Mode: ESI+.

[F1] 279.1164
231.1129 [10000] = C13H15N2O2+
203.1178 [1692] = C12H15N2O+
175.0867 [1588] = C10H11N2O+
91.0547 [1302] = C7H7+
186.0914 [787] = C12H12NO+
130.0653 [542] = C9H8N+
84.0450 [524] = C4H6NO+
120.0811 [461] = C8H10N+
158.0968 [237]
147.0917 [202]
Call: Ion C14H19N2O2S+, likely [M+H]+ of C14H18N2O2S; structure open. Retention time: 2.2 min.
Possible structures for C14H18N2O2S [M+H]+ (probability): 21% 3-benzyl-6-(2-methylsulfanylethyl)piperazine-2,5-dione, CSCCC1NC(=O)C(Cc2ccccc2)NC1=O (in silico); 79% none of these

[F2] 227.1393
86.0970 [10000] = C5H12N+
114.0553 [4746] = C5H8NO2+
86.0606 [2586] = C4H8NO+
182.1176 [2304] = C10H16NO2+
69.0705 [1592] = C5H9+
114.0917 [1432] = C6H12NO+
100.1125 [961] = C6H14N+
209.0710 [864]
182.1538 [733]
181.1332 [721] = C10H17N2O+
199.0864 [527]
154.1589 [521]
70.0658 [502] = C4H8N+
136.1000 [392]
91.0546 [341]
72.0812 [312]
199.1799 [304]
154.1228 [284]
Call: Ion C11H19N2O3+, likely [M+H]+ of C11H18N2O3; structure open. Likely class: Carboxylic acids and derivatives. Retention time: 2.2 min.
Possible structures for C11H18N2O3 [M+H]+ (probability): 15% cyclo(L-Leu-L-4-Hyp), CC(C)CC1NC(=O)C2CC(O)CN2C1=O; 11% CC(C)CC1NC(=O)C2C(O)CCN2C1=O; 6% CCC(C)C1NC(=O)C2CC(O)CN2C1=O; 4% CCC(C)C1NC(=O)C2C(O)CCN2C1=O; 3% CC(C)CC1N=C(O)C2CCC(O)N2C1=O; 61% none of these

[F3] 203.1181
203.1178 [10000] = C12H15N2O+ precursor
110.0603 [1503] = C6H8NO+
185.1076 [845] = C12H13N2+
161.0709 [681] = C9H9N2O+
94.0292 [553] = C5H4NO+
130.0654 [341] = C9H8N+
168.0366 [320]
82.0655 [278] = C5H8N+
144.0445 [273] = C9H6NO+
158.0964 [219] = C11H12N+
160.0627 [143]
175.0860 [131] = C10H11N2O+
177.0409 [110]
158.0608 [96] = C10H8NO+
91.0546 [93] = C7H7+
56.9654 [83]
86.0602 [83] = C4H8NO+
129.9987 [73]
Call: Ion formula C12H15N2O+; adduct and structure open. Retention time: 2.2 min.

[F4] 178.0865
132.0809 [10000] = C9H10N+
178.0863 [3218] = C10H12NO2+ precursor
160.0757 [2438] = C10H10NO+
117.0575 [2303] = C8H7N+•
88.0222 [538]
91.0545 [209]
Call: Ion C10H12NO2+, likely [M+H]+ of C10H11NO2; structure open. Retention time: 2.2 min.

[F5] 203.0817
203.0817 [10000] = C11H11N2O2+ precursor
110.0604 [925] = C6H8NO+
94.0293 [758] = C5H4NO+
185.1075 [618]
175.0867 [171] = C10H11N2O+
168.0368 [159]
161.0713 [155] = C9H9N2O+
175.0508 [130] = C9H7N2O2+
130.0651 [123] = C9H8N+
82.0655 [120] = C5H8N+
144.0446 [116] = C9H6NO+
147.0912 [98] = C9H11N2+
158.0966 [94]
162.0550 [84] = C9H8NO2+
159.0923 [77] = C10H11N2+
105.0340 [71] = C7H5O+
91.0548 [67] = C7H7+
174.0788 [65]
Call: Ion formula C11H11N2O2+; adduct and structure open. May be an in-source fragment. Retention time: 2.2 min.

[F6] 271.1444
271.1443 [10000] = C16H19N2O2+ precursor
225.1387 [7148] = C15H17N2+
182.0841 [1245] = C12H10N2+•
188.0706 [580] = C11H10NO2+
146.0601 [551] = C9H8NO+
184.0757 [250]
183.0915 [203]
200.1195 [196]
253.0950 [180]
169.0764 [173]
141.0701 [170]
253.1179 [144]
Call: Ion formula C16H19N2O2+; adduct and structure open. Retention time: 2.2 min.

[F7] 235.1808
86.0970 [10000] = C5H12N+
122.0967 [2810] = C8H12N+
105.0703 [2074] = C8H9+
69.0706 [768] = C5H9+
57.0706 [386]
120.0810 [329]
179.1066 [271]
72.0813 [218]
Call: Ion C14H23N2O+, likely [M+H]+ of C14H22N2O; structure open. Likely class: Carboxylic acids and derivatives. Retention time: 2.2 min.

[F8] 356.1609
338.1500 [10000] = C19H20N3O3+
199.0867 [8330] = C12H11N2O+
232.1081 [4507] = C12H14N3O2+
310.1551 [2871] = C18H20N3O2+
107.0496 [2499] = C7H7O+
282.1606 [2227] = C17H20N3O+
356.1605 [1575] = C19H22N3O4+ precursor
250.1187 [1414] = C12H16N3O3+
204.1132 [1364] = C11H14N3O+
227.0923 [1357]
121.0398 [972] = C6H5N2O+
86.0970 [875] = C5H12N+
241.0971 [806] = C14H13N2O2+
213.1016 [804]
70.0659 [750] = C4H8N+
231.0990 [537]
147.0446 [524] = C9H7O2+
346.0953 [484]
Call: Ion C19H22N3O4+, likely [M+H]+ of C19H21N3O4; structure open. Retention time: 2.2 min.

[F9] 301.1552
176.1071 [10000] = C11H14NO+
301.1549 [2019] = C17H21N2O3+ precursor
70.0658 [1615] = C4H8N+
158.0963 [635] = C11H12N+
131.0494 [440] = C9H7O+
210.1001 [387]
86.0968 [230]
119.0728 [218]
133.0319 [214]
273.1603 [211]
72.0813 [205]
Call: Ion C17H21N2O3+, likely [M+H]+ of C17H20N2O3; structure open. Retention time: 2.2 min.

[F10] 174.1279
174.1279 [10000] = C12H16N+ precursor
117.0702 [2402] = C9H9+
105.0704 [2150] = C8H9+
132.0809 [1659] = C9H10N+
129.0700 [1460] = C10H9+
55.0550 [1418] = C4H7+
118.0654 [1409] = C8H8N+
91.0548 [1144] = C7H7+
142.0777 [805] = C11H10+•
157.1015 [774] = C12H13+
146.0603 [753]
131.0730 [718] = C9H9N+•
130.0653 [698] = C9H8N+
159.1042 [596] = C11H13N+•
93.0578 [578] = C6H7N+•
70.0659 [519] = C4H8N+
145.0896 [437] = C10H11N+•
119.0732 [357]
Call: Ion formula C12H16N+; adduct and structure open. Retention time: 2.2 min.

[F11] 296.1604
150.1278 [10000] = C10H16N+
223.1442 [3303] = C12H19N2O2+
251.1395 [3237] = C13H19N2O3+
150.0551 [1827] = C8H8NO2+
222.1602 [1538] = C12H20N3O+
139.0869 [1448] = C7H11N2O+
138.1279 [1396] = C9H16N+
268.1647 [987]
122.0603 [956] = C7H8NO+
122.0968 [890] = C8H12N+
141.1023 [649] = C7H13N2O+
195.1496 [588] = C11H19N2O+
169.0615 [575] = C7H9N2O3+
250.1570 [540]
194.1176 [539] = C11H16NO2+
94.0657 [518] = C6H8N+
279.1365 [509]
166.1225 [439] = C10H16NO+
Call: Ion formula probably C14H22N3O4+. Retention time: 2.3 min.

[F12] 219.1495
174.1279 [10000] = C12H16N+
120.0811 [4727] = C8H10N+
72.0814 [2208] = C4H10N+
219.1494 [1436] = C13H19N2O+ precursor
117.0702 [581] = C9H9+
129.0704 [445] = C10H9+
105.0703 [388]
157.1011 [310]
201.0737 [257]
70.0657 [235]
158.0073 [220]
55.0549 [202]
Call: Ion formula C13H19N2O+; adduct and structure open. Retention time: 2.3 min.

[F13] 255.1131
237.1022 [10000] = C15H13N2O+
170.0601 [3115] = C11H8NO+
255.1127 [1124] = C15H15N2O2+ precursor
170.1176 [684]
142.0652 [531] = C10H8N+
209.1065 [341]
68.0502 [239]
138.0551 [237]
114.0551 [229]
Call: Ion C15H15N2O2+, likely [M+H]+ of C15H14N2O2; structure open. Retention time: 2.3 min.

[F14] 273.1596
256.1331 [10000] = C16H18NO2+
196.1121 [6255] = C14H14N+
168.0808 [5991] = C12H10N+
144.0810 [2529] = C10H10N+
200.1435 [2522] = C14H18N+
210.1278 [2197] = C15H16N+
130.0653 [2120] = C9H8N+
188.0706 [1688] = C11H10NO2+
214.0845 [1663]
121.0650 [1412] = C8H9O+
153.1389 [1244] = C9H17N2+
144.0444 [1225] = C9H6NO+
146.0600 [999] = C9H8NO+
238.1224 [861] = C16H16NO+
255.1131 [821]
200.0703 [731] = C12H10NO2+
185.1074 [576] = C12H13N2+
213.0780 [566]
Call: Ion C16H21N2O2+, likely [M+H]+ of C16H20N2O2; structure open. Retention time: 2.3 min.

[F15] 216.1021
199.0754 [10000] = C13H11O2+
216.1019 [9614] = C13H14NO2+ precursor
105.0339 [3450] = C7H5O+
86.0606 [1832] = C4H8NO+
171.0805 [1595] = C12H11O+
187.0755 [1375] = C12H11O2+
138.0551 [1276] = C7H8NO2+
188.1262 [1204]
155.0856 [1117] = C12H11+
56.0502 [988] = C3H6N+
57.0706 [829] = C4H9+
159.0805 [828] = C11H11O+
153.0699 [765] = C12H9+
143.0856 [695] = C11H11+
121.0287 [585] = C7H5O2+
198.0914 [572] = C13H12NO+
157.0649 [564] = C11H9O+
181.0646 [285]
Call: Ion C13H14NO2+, likely [M+H]+ of C13H13NO2; structure open. Retention time: 2.3 min.

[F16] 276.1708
276.1706 [10000] = C15H22N3O2+ precursor
231.1492 [2532] = C14H19N2O+
248.1755 [1736] = C14H22N3O+
209.1284 [1094] = C11H17N2O2+
179.1181 [1065] = C10H15N2O+
134.0965 [1004] = C9H12N+
70.0658 [862] = C4H8N+
193.1339 [487] = C11H17N2O+
105.0703 [444] = C8H9+
201.1013 [360]
205.1341 [358] = C12H17N2O+
125.0712 [305] = C6H9N2O+
216.1260 [300] = C13H16N2O+•
84.0812 [299] = C5H10N+
258.1598 [276] = C15H20N3O+
203.1548 [183] = C13H19N2+
135.0916 [181] = C8H11N2+
130.0650 [169] = C9H8N+
Call: Ion formula C15H22N3O2+; adduct and structure open. Retention time: 2.3 min.

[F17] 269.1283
241.1338 [10000] = C15H17N2O+
269.1284 [6470] = C16H17N2O2+ precursor
196.1122 [1243] = C14H14N+
223.1230 [787] = C15H15N2+
167.0732 [369]
206.0967 [293]
183.0908 [283]
Call: Ion formula C16H17N2O2+; adduct and structure open. Retention time: 2.3 min.

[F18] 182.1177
182.1175 [10000] = C10H16NO2+ precursor
140.0708 [2399] = C7H10NO2+
98.0605 [1705] = C5H8NO+
112.0760 [1689] = C6H10NO+
135.0806 [1107] = C9H11O+
154.1418 [804]
126.0552 [768] = C6H8NO2+
93.0704 [653] = C7H9+
164.1071 [645] = C10H14NO+
136.1122 [640] = C9H14N+
98.0969 [555] = C6H12N+
154.1225 [520] = C9H16NO+
124.0760 [487] = C7H10NO+
123.0807 [443] = C8H11O+
107.0860 [433] = C8H11+
121.1015 [433] = C9H13+
95.0861 [417] = C7H11+
97.0655 [367] = C6H9O+
Call: Ion formula C10H16NO2+; adduct and structure open. Retention time: 2.3 min.

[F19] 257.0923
130.0501 [10000] = C5H8NO3+
229.0973 [9932] = C13H13N2O2+
112.0397 [3621] = C5H6NO2+
69.0342 [3374] = C4H5O+
84.0450 [1827] = C4H6NO+
172.0395 [1825] = C10H6NO2+
257.0920 [1422] = C14H13N2O3+ precursor
116.0498 [1235] = C8H6N+
120.0447 [1160] = C7H6NO+
86.0606 [1025] = C4H8NO+
162.0551 [905] = C9H8NO2+
219.0764 [871] = C11H11N2O3+
190.0502 [845] = C10H8NO3+
201.0661 [792] = C11H9N2O2+
118.0653 [590] = C8H8N+
186.0912 [517] = C12H12NO+
189.0661 [425] = C10H9N2O2+
140.0342 [367]
Call: Ion formula C14H13N2O3+; adduct and structure open. Retention time: 2.4 min.

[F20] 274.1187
229.0973 [10000] = C13H13N2O2+
257.0920 [6313] = C14H13N2O3+
130.0500 [3784] = C5H8NO3+
112.0396 [1158] = C5H6NO2+
69.0341 [710] = C4H5O+
172.0395 [668] = C10H6NO2+
190.0496 [648] = C10H8NO3+
144.0811 [606] = C10H10N+
86.0606 [546] = C4H8NO+
201.0658 [514] = C11H9N2O2+
84.0450 [338]
219.0765 [321]
189.0661 [309]
162.0547 [287]
186.0910 [274]
116.0495 [254]
86.0970 [238]
Call: Ion formula C14H16N3O3+; adduct and structure open. Retention time: 2.4 min.

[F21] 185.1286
72.0814 [10000] = C4H10N+
185.1281 [8193] = C9H17N2O2+ precursor
86.0970 [7891] = C5H12N+
74.0970 [6807] = C4H12N+
140.1071 [3598] = C8H14NO+
112.1124 [2010] = C7H14N+
157.1336 [1817] = C8H17N2O+
114.0917 [1746] = C6H12NO+
143.0815 [1594] = C6H11N2O2+
55.0548 [949] = C4H7+
72.0450 [904] = C3H6NO+
57.0704 [598] = C4H9+
58.0657 [557] = C3H8N+
69.0704 [495] = C5H9+
115.0867 [487] = C5H11N2O+
86.0604 [422] = C4H8NO+
87.1001 [361]
157.0757 [285]
Call: Ion formula C9H17N2O2+; adduct and structure open. Likely class: Carboxylic acids and derivatives. Retention time: 2.4 min.
Possible structures for C9H16N2O2 [M+H]+ (probability): 16% 3-methyl-6-(2-methylpropyl)piperazine-2,5-dione, CC(C)CC1NC(=O)C(C)NC1=O; 8% 3-[(2S)-Butan-2-yl]-6-methylpiperazine-2,5-dione, CCC(C)C1NC(=O)C(C)NC1=O; 76% none of these

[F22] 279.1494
159.0919 [10000] = C10H11N2+
279.1493 [9858] = C18H19N2O+ precursor
121.0651 [9062] = C8H9O+
105.0703 [3630] = C8H9+
93.0700 [624] = C7H9+
91.0544 [352]
150.0915 [346]
188.0941 [321]
175.0856 [291]
149.1072 [280]
172.0986 [244]
103.0544 [220]
261.1051 [219]
Call: Ion C18H19N2O+, likely [M+H]+ of C18H18N2O; structure open. Likely class: Quinolines and derivatives. Retention time: 2.4 min.
Possible structures for C18H18N2O [M+H]+ (probability): 28% 4-[2-(quinolin-2-ylmethylamino)ethyl]phenol, Oc1ccc(CCNCc2ccc3ccccc3n2)cc1; 21% 4-[2-[(2-methylquinolin-4-yl)amino]ethyl]phenol, Cc1cc(NCCc2ccc(O)cc2)c2ccccc2n1; 51% none of these

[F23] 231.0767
185.0710 [10000] = C11H9N2O+
231.0766 [3479] = C12H11N2O3+ precursor
113.0713 [2935]
203.1179 [1793]
159.0918 [1490] = C10H11N2+
91.0547 [1483] = C7H7+
130.0653 [1425] = C9H8N+
156.0113 [876]
118.0653 [663] = C8H8N+
199.0172 [613]
108.0448 [568] = C6H6NO+
172.0756 [527] = C11H10NO+
146.0604 [475] = C9H8NO+
188.0694 [413]
120.0810 [376]
160.1131 [362]
125.0716 [338]
114.0554 [329]
Call: Ion formula C12H11N2O3+; adduct and structure open. Retention time: 2.4 min.

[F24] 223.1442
195.1493 [10000] = C11H19N2O+
167.1544 [2876] = C10H19N2+
82.0657 [2737] = C5H8N+
223.1443 [2644] = C12H19N2O2+ precursor
130.0500 [794]
195.1138 [591] = C10H15N2O2+
138.1279 [522] = C9H16N+
128.0708 [505] = C6H10NO2+
139.0866 [325]
177.1392 [255]
69.0343 [230]
84.0812 [201]
Call: Ion formula C12H19N2O2+; adduct and structure open. Retention time: 2.4 min.

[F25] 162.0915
145.0649 [10000] = C10H9O+
117.0701 [9263] = C9H9+
162.0914 [6846] = C10H12NO+ precursor
91.0547 [4746] = C7H7+
155.0605 [1210]
119.0858 [805] = C9H11+
120.0810 [804] = C8H10N+
144.0809 [446] = C10H10N+
84.0450 [278]
118.0654 [226]
Call: Ion formula C10H12NO+; adduct and structure open. Retention time: 2.4 min.

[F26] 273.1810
171.1017 [10000] = C9H15O3+
153.0907 [1588] = C9H13O2+
256.1552 [1525] = C13H22NO4+
57.0706 [1088] = C4H9+
125.0963 [1051] = C8H13O+
255.1688 [1040]
121.0649 [859] = C8H9O+
111.0807 [846] = C7H11O+
154.0862 [756] = C8H12NO2+
238.1438 [608] = C13H20NO3+
57.0342 [599] = C3H5O+
107.0859 [593] = C8H11+
156.1385 [548] = C9H18NO+
84.0813 [480] = C5H10N+
170.1176 [457] = C9H16NO2+
227.1180 [432]
114.0550 [364]
55.0550 [348]
Call: Ion formula probably C13H25N2O4+. Retention time: 2.4 min.

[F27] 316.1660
298.1552 [10000] = C17H20N3O2+
175.0868 [7842] = C10H11N2O+
157.0762 [6201] = C10H9N2+
86.0970 [5469] = C5H12N+
171.1130 [5005] = C8H15N2O2+
185.1074 [4734]
270.1602 [4539] = C16H20N3O+
158.0603 [3865] = C10H8NO+
130.0654 [3599] = C9H8N+
243.1492 [3540] = C15H19N2O+
155.1179 [3145] = C8H15N2O+
146.0602 [2917] = C9H8NO+
183.1131 [2419] = C9H15N2O2+
202.1338 [1863]
316.1635 [1854] = C17H22N3O3+ precursor
69.0706 [1776]
134.0602 [1698] = C8H8NO+
74.0971 [1670]
Call: [M+H]+ of C17H21N3O3; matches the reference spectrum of CC(C)CC1NC(=O)C2CC3(O)c4ccccc4NC3N2C1=O. No standard was run, so an isomer is possible. Retention time: 2.4 min.

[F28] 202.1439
86.0970 [10000] = C5H12N+
132.1021 [4011] = C6H14NO2+
71.0498 [1414] = C4H7O+
156.1382 [406] = C9H18NO+
174.1034 [279]
156.0815 [215]
Call: Ion C10H20NO3+, likely [M+H]+ of C10H19NO3; structure open. Retention time: 2.4 min.

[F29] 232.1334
91.0547 [10000] = C7H7+
86.0970 [6836] = C5H12N+
204.1386 [3923] = C13H18NO+
215.0533 [1511]
86.0605 [1234] = C4H8NO+
174.1281 [807] = C12H16N+
113.0712 [731]
219.9804 [623]
115.0544 [601] = C9H7+
114.0749 [461]
186.0748 [403]
126.0923 [396]
122.0689 [311]
120.0810 [285]
217.0887 [269]
215.0840 [264]
121.0649 [242]
171.0826 [239]
Call: Ion formula C14H18NO2+; adduct and structure open. Retention time: 2.4 min.

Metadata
Sample origin: Bacillus subtilis
This injection: treatment: asulam
Project: ChemProp2-Xenobiotic Metabolism
Keywords: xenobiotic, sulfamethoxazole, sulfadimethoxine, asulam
